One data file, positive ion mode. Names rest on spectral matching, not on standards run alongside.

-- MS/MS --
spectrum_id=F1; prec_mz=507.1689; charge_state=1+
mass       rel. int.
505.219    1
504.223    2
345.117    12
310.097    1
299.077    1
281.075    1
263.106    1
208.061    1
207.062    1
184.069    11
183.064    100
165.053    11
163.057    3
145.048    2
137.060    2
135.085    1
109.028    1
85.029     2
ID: C21H31O14+; most likely C21H30O14 as [M+H]+. No structure assigned. (p = 0.98). Observed at 2.1 min.

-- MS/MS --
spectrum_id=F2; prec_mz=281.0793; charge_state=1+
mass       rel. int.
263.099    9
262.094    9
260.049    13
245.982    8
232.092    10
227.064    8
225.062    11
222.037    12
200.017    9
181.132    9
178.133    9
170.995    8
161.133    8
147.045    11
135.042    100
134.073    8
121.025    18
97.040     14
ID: Composition C15H14NaO4+; not identified further. This ion alone may not settle the call. (p = 0.93). Observed at 2.3 min.

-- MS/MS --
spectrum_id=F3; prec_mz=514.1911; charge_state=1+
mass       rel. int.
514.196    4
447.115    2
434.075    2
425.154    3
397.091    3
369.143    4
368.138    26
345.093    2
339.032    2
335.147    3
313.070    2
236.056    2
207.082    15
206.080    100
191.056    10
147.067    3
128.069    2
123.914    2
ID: C23H32NO12+; most likely C23H31NO12 as [M+H]+. No structure assigned. (p = 0.92). Observed at 2.5 min.
Possible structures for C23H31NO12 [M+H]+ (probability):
  COc1cc(=O)n(C)c2c(OC3OC(COC4OC(C)C(O)C(O)C4O)C(O)C(O)C3O)cccc12 (in silico): 14%
  something else: 86%

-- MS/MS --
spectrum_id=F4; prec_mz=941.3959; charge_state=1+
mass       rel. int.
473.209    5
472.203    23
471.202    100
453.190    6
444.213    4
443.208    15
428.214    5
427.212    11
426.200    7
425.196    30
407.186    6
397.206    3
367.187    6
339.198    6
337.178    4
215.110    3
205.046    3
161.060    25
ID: Peaks explained: 425.196 C25H29O6+, 367.187 C23H27O4+, 339.198 C15H31O8+, 161.060 C10H9O2+. Composition C52H61O16+; not identified further. (p = 0.98). Observed at 2.6 min.

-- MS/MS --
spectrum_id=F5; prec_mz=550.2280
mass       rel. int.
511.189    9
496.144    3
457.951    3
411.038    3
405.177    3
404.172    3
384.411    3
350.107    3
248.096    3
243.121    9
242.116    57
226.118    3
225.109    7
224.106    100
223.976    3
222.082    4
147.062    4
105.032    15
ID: No annotation. Observed at 2.7 min.

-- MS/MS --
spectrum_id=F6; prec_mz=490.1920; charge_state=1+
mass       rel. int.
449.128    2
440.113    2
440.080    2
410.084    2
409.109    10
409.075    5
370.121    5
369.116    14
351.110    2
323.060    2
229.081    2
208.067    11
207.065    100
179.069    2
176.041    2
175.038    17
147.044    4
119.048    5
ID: C21H32NO12+; most likely C21H28O12 as [M+NH4]+. No structure assigned. (p = 0.97). Observed at 2.8 min.
Possible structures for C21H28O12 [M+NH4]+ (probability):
  COc1cc(C=CC(=O)OCC2OC(OC(C)(C)C(=O)O)C(O)C(O)C2O)cc(OC)c1O: 43%
  something else: 57%

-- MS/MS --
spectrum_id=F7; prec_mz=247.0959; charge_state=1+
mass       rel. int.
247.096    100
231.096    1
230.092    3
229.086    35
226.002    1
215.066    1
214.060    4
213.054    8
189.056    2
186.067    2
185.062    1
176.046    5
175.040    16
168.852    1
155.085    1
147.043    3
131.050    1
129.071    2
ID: Main product ions: 229.086 C14H13O3+, 213.054 C13H9O3+, 175.040 C10H7O3+. C14H14O4, [M+H]+: Marmesin or an isomer (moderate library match). CC(C)(O)C1Cc2cc3ccc(=O)oc3cc2O1 The isomer Aegelinol (CC1(C)Oc2cc3oc(=O)ccc3cc2CC1O) fits about as well. Observed at 3.2 min.

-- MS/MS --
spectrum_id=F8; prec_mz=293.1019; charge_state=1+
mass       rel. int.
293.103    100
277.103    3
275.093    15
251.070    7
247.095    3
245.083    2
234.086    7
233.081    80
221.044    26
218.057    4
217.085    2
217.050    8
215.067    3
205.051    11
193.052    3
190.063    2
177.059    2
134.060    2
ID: Peaks explained: 233.081 C13H13O4+, 221.044 C11H9O5+. C15H17O6+; most likely C15H16O6 as [M+H]+. No structure assigned. Likely class: Coumarins and derivatives. (p = 0.97). Observed at 3.3 min.
Possible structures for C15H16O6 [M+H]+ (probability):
  Grandmarin, COc1cc2c(c3oc(=O)ccc13)C(O)C(O)C(C)(C)O2: 32%
  something else: 68%

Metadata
Organism or sample type: Citrus sinensis
Acquired on: maXis 4G
Preparation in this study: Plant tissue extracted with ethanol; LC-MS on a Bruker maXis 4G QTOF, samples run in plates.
Genotype: rootstock: Swingle
Health: Sick
Hlb disease rating: 3.5
Material: Roots
Strain: Hamlin
Project: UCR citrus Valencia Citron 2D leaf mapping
